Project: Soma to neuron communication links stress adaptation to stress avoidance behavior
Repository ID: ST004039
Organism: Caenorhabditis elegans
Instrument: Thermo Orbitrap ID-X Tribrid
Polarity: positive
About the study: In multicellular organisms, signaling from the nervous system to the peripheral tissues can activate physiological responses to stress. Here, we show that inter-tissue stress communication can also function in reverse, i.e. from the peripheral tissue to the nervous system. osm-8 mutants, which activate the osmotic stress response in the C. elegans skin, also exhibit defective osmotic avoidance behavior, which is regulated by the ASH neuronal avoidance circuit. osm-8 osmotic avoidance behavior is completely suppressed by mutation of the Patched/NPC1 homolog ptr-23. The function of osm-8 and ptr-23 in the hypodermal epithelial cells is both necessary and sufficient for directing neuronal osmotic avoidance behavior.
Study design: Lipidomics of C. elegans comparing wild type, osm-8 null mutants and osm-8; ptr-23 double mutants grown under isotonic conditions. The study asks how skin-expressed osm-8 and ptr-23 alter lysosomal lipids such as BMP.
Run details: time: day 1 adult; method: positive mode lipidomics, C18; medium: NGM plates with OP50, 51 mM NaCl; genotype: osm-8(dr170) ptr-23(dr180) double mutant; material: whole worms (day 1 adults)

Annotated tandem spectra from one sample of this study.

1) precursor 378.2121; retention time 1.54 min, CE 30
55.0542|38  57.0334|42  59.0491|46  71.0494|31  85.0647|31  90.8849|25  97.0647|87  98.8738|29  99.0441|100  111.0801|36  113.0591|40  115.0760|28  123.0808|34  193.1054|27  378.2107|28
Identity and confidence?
The ion is C17H32NO8+. Confidence 0.98.
Peak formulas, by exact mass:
55.0542 C4H7+
57.0334 C3H5O+
59.0491 C3H7O+
71.0494 C4H7O+
85.0647 C5H9O+
97.0647 C6H9O+
99.0441 C5H7O2+
111.0801 C7H11O+
113.0591 C6H9O2+
115.0760 C6H11O2+
123.0808 C8H11O+
378.2107 precursor

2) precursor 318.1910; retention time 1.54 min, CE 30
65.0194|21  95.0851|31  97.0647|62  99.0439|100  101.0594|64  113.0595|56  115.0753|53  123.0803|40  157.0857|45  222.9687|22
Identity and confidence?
Ion formula probably C15H28NO6+. Confidence 0.87.
Peak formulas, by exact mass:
95.0851 C7H11+
97.0647 C6H9O+
99.0439 C5H7O2+
101.0594 C5H9O2+
113.0595 C6H9O2+
115.0753 C6H11O2+
123.0803 C8H11O+ (loss of C7H17NO5)
157.0857 C8H13O3+ (loss of C7H15NO3)

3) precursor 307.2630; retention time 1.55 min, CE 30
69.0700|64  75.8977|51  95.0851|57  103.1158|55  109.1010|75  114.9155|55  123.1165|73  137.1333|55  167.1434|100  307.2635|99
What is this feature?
The ion is C20H35O2+. Confidence 1.00.
Peak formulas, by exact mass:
69.0700 C5H9+
95.0851 C7H11+
109.1010 C8H13+ (loss of C12H22O2)
123.1165 C9H15+ (loss of C11H20O2)
167.1434 C11H19O+ (loss of C9H16O)
307.2635 precursor

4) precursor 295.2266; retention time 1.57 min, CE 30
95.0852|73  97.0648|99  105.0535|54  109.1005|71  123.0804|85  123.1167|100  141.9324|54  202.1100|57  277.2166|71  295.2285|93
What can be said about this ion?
The ion is C18H31O3+. Confidence 0.95.
Peak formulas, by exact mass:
95.0852 C7H11+
97.0648 C6H9O+ (loss of C12H22O2)
105.0535 C4H9O3+ (loss of C14H22)
109.1005 C8H13+ (loss of C10H18O3)
123.0804 C8H11O+ (loss of C10H20O2)
123.1167 C9H15+ (loss of C9H16O3)
277.2166 C18H29O2+ (loss of H2O)
295.2285 precursor

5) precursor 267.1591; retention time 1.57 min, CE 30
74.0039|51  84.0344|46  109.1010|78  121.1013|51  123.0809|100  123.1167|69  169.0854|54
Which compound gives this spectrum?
The ion is C15H23O4+. Confidence 0.95.
Peak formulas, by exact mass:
109.1010 C8H13+ (loss of C7H10O4)
121.1013 C9H13+ (loss of C6H10O4)
123.0809 C8H11O+ (loss of C7H12O3)
123.1167 C9H15+ (loss of C6H8O4)
169.0854 C9H13O3+ (loss of C6H10O)

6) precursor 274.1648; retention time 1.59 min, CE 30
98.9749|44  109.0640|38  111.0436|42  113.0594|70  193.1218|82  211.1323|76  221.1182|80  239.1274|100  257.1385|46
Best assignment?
Likely formula C13H20O5 ([M+NH4]+, ion C13H24NO5+). Confidence 0.96.
Peak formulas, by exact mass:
109.0640 C7H9O+ (loss of C6H15NO4)
111.0436 C6H7O2+ (loss of C7H17NO3)
113.0594 C6H9O2+ (loss of C7H15NO3)
193.1218 C12H17O2+ (loss of CH7NO3)
211.1323 C12H19O3+ (loss of CH5NO2)
239.1274 C13H19O4+ (loss of H2O + NH3)
257.1385 C13H21O5+ (loss of NH3)

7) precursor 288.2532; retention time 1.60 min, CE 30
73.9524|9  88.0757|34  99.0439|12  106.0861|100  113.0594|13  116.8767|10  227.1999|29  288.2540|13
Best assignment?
[M+H]+ of C16H33NO3: Lauryl diethanolamide, CCCCCCCCCCCC(=O)N(CCO)CCO, or an isomer much like it. Confidence 0.97.
Peak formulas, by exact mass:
88.0757 C4H10NO+
99.0439 C5H7O2+ (loss of C11H27NO)
106.0861 C4H12NO2+ (loss of C12H22O)
113.0594 C6H9O2+ (loss of C10H25NO)
227.1999 C14H27O2+ (loss of C2H7NO)
288.2540 precursor
Chance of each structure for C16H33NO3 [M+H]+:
Lauryl diethanolamide, CCCCCCCCCCCC(=O)N(CCO)CCO (0.16)
none of these (0.84)

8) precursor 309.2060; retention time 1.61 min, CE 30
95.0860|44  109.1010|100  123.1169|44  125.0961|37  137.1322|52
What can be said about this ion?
The ion is C18H29O4+. Confidence 0.95.
Peak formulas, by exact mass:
95.0860 C7H11+
109.1010 C8H13+
123.1169 C9H15+ (loss of C9H14O4)
125.0961 C8H13O+ (loss of C10H16O3)
137.1322 C10H17+ (loss of C8H12O4)
Chance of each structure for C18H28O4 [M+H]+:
4-hydroxy-6-(4-methyl-2-oxododecyl)pyran-2-one, CCCCCCCCC(C)CC(=O)Cc1cc(O)cc(=O)o1 (0.26)
4-hydroxy-6-(2-oxotridecyl)pyran-2-one, CCCCCCCCCCCC(=O)Cc1cc(O)cc(=O)o1 (0.16)
CC(C)=CCCC(C)=CCCC(C)=CCOC(=O)CC(=O)O (0.03)
none of these (0.55)

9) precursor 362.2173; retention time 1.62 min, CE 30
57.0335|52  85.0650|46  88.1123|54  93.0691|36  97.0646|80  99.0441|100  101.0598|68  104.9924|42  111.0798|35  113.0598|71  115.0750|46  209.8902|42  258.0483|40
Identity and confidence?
The ion is C17H32NO7+. Confidence 0.97.
Peak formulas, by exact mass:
57.0335 C3H5O+
85.0650 C5H9O+
93.0691 C7H9+
97.0646 C6H9O+
99.0441 C5H7O2+
101.0598 C5H9O2+
111.0798 C7H11O+
113.0598 C6H9O2+
115.0750 C6H11O2+

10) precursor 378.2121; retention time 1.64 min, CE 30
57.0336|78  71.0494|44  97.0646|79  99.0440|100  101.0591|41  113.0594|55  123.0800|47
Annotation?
Likely formula C17H28O8 ([M+NH4]+, ion C17H32NO8+). Confidence 0.92.
Peak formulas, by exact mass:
57.0336 C3H5O+
71.0494 C4H7O+
97.0646 C6H9O+
99.0440 C5H7O2+
101.0591 C5H9O2+
113.0594 C6H9O2+
123.0800 C8H11O+
Chance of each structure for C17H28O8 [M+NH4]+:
C(OCC(COCC1CO1)(COCC1CO1)COCC1CO1)C1CO1 (0.29)
CCC(=O)OCC(COC(=O)CC)(COC(=O)CC)COC(=O)CC (0.05)
none of these (0.66)

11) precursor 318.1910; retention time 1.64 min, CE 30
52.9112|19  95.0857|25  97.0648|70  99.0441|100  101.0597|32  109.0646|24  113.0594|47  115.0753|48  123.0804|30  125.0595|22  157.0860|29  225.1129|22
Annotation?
Likely formula C15H24O6 ([M+NH4]+, ion C15H28NO6+). Confidence 0.88.
Peak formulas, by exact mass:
95.0857 C7H11+
97.0648 C6H9O+
99.0441 C5H7O2+
101.0597 C5H9O2+
109.0646 C7H9O+
113.0594 C6H9O2+
115.0753 C6H11O2+
123.0804 C8H11O+ (loss of C7H17NO5)
125.0595 C7H9O2+ (loss of C8H19NO4)
157.0860 C8H13O3+ (loss of C7H15NO3)

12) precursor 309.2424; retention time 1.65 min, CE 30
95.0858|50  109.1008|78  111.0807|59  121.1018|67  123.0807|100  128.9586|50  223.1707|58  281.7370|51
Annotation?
The ion is C19H33O3+. Confidence 0.94.
Peak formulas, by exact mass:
95.0858 C7H11+
109.1008 C8H13+
111.0807 C7H11O+ (loss of C12H22O2)
121.1018 C9H13+ (loss of C10H20O3)
123.0807 C8H11O+ (loss of C11H22O2)

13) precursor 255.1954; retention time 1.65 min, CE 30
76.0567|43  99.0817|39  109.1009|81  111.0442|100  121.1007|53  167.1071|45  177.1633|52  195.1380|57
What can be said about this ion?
Likely formula C15H26O3 ([M+H]+, ion C15H27O3+). Confidence 0.92.
Peak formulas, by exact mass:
109.1009 C8H13+ (loss of C7H14O3)
111.0442 C6H7O2+ (loss of C9H20O)
121.1007 C9H13+ (loss of C6H14O3)
167.1071 C10H15O2+ (loss of C5H12O)
177.1633 C13H21+ (loss of C2H6O3)
195.1380 C12H19O2+ (loss of C3H8O)
Chance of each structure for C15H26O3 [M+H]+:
5-hexyl-2-hydroxy-2-pentyluran-3-one, CCCCCCC1=CC(=O)C(O)(CCCCC)O1 (0.13)
4-methoxy-2-nonyl-2,3-dihydropyran-6-one, CCCCCCCCCC1CC(OC)=CC(=O)O1 (0.04)
Tricinoloniol acid C, CC(C=CC(CCC(C)O)C(C)C)=CCC(=O)O (0.04)
none of these (0.79)

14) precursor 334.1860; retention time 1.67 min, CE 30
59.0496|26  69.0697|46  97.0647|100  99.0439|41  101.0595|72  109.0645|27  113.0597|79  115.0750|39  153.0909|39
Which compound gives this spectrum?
The ion is C15H28NO7+. Confidence 0.97.
Peak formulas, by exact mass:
59.0496 C3H7O+
69.0697 C5H9+
97.0647 C6H9O+
99.0439 C5H7O2+
101.0595 C5H9O2+
109.0645 C7H9O+
113.0597 C6H9O2+
115.0750 C6H11O2+
153.0909 C9H13O2+ (loss of C6H15NO5)

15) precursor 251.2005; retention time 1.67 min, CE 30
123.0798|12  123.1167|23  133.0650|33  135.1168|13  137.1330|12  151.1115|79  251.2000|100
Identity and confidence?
The ion is C16H27O2+. Confidence 0.99.
Peak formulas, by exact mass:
123.0798 C8H11O+ (loss of C8H16O)
123.1167 C9H15+ (loss of C7H12O2)
133.0650 C9H9O+ (loss of C7H18O)
135.1168 C10H15+ (loss of C6H12O2)
137.1330 C10H17+ (loss of C6H10O2)
151.1115 C10H15O+ (loss of C6H12O)
251.2000 precursor

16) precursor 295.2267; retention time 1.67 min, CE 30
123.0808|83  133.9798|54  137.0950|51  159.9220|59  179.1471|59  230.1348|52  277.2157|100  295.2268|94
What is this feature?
The ion is C18H31O3+. Confidence 0.99.
Peak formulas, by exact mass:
123.0808 C8H11O+ (loss of C10H20O2)
137.0950 C9H13O+ (loss of C9H18O2)
277.2157 C18H29O2+ (loss of H2O)
295.2268 precursor

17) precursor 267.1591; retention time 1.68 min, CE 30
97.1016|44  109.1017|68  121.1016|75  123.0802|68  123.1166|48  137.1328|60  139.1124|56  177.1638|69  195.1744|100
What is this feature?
The ion is C15H23O4+. Confidence 0.96.
Peak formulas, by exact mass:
97.1016 C7H13+ (loss of C8H10O4)
109.1017 C8H13+ (loss of C7H10O4)
121.1016 C9H13+ (loss of C6H10O4)
123.0802 C8H11O+ (loss of C7H12O3)
123.1166 C9H15+ (loss of C6H8O4)
137.1328 C10H17+ (loss of C5H6O4)
139.1124 C9H15O+ (loss of C6H8O3)
177.1638 C13H21+ (loss of C2H2O4)
195.1744 C13H23O+ (loss of C2O3)

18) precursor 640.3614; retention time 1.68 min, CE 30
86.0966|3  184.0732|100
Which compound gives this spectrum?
No confident match or formula.

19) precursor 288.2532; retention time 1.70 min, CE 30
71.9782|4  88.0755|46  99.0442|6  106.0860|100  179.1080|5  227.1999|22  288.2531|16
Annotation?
[M+H]+ of C16H33NO3: Lauryl diethanolamide, CCCCCCCCCCCC(=O)N(CCO)CCO, or an isomer much like it. Confidence 0.99.
Peak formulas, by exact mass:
88.0755 C4H10NO+
99.0442 C5H7O2+ (loss of C11H27NO)
106.0860 C4H12NO2+ (loss of C12H22O)
227.1999 C14H27O2+ (loss of C2H7NO)
288.2531 precursor
Chance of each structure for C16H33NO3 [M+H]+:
Lauryl diethanolamide, CCCCCCCCCCCC(=O)N(CCO)CCO (0.16)
none of these (0.84)

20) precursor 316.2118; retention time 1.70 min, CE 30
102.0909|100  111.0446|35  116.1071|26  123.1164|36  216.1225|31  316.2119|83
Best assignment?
The ion is C16H30NO5+. Confidence 0.97.
Peak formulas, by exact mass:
102.0909 C5H12NO+
111.0446 C6H7O2+
116.1071 C6H14NO+
123.1164 C9H15+ (loss of C7H15NO5)
216.1225 C10H18NO4+ (loss of C6H12O)
316.2119 precursor
Chance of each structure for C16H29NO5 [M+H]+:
COC(=O)CCC(=O)OCCN1C(C)(C)CC(O)CC1(C)C (0.34)
none of these (0.66)

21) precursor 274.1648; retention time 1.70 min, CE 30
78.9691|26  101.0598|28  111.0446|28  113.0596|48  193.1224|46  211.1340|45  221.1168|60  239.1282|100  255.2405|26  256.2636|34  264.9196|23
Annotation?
Likely formula C13H20O5 ([M+NH4]+, ion C13H24NO5+). Confidence 0.96.
Peak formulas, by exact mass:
101.0598 C5H9O2+ (loss of C8H15NO3)
111.0446 C6H7O2+ (loss of C7H17NO3)
113.0596 C6H9O2+ (loss of C7H15NO3)
193.1224 C12H17O2+ (loss of CH7NO3)
221.1168 C13H17O3+ (loss of 2 H2O + NH3)
239.1282 C13H19O4+ (loss of H2O + NH3)

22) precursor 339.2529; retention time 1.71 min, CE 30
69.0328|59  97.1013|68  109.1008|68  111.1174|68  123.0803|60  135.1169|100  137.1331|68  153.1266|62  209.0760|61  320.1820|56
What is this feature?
The ion is C20H35O4+. Confidence 0.96.
Peak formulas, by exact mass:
69.0328 C4H5O+
97.1013 C7H13+
109.1008 C8H13+
111.1174 C8H15+
123.0803 C8H11O+
135.1169 C10H15+
137.1331 C10H17+
153.1266 C10H17O+ (loss of C10H18O3)
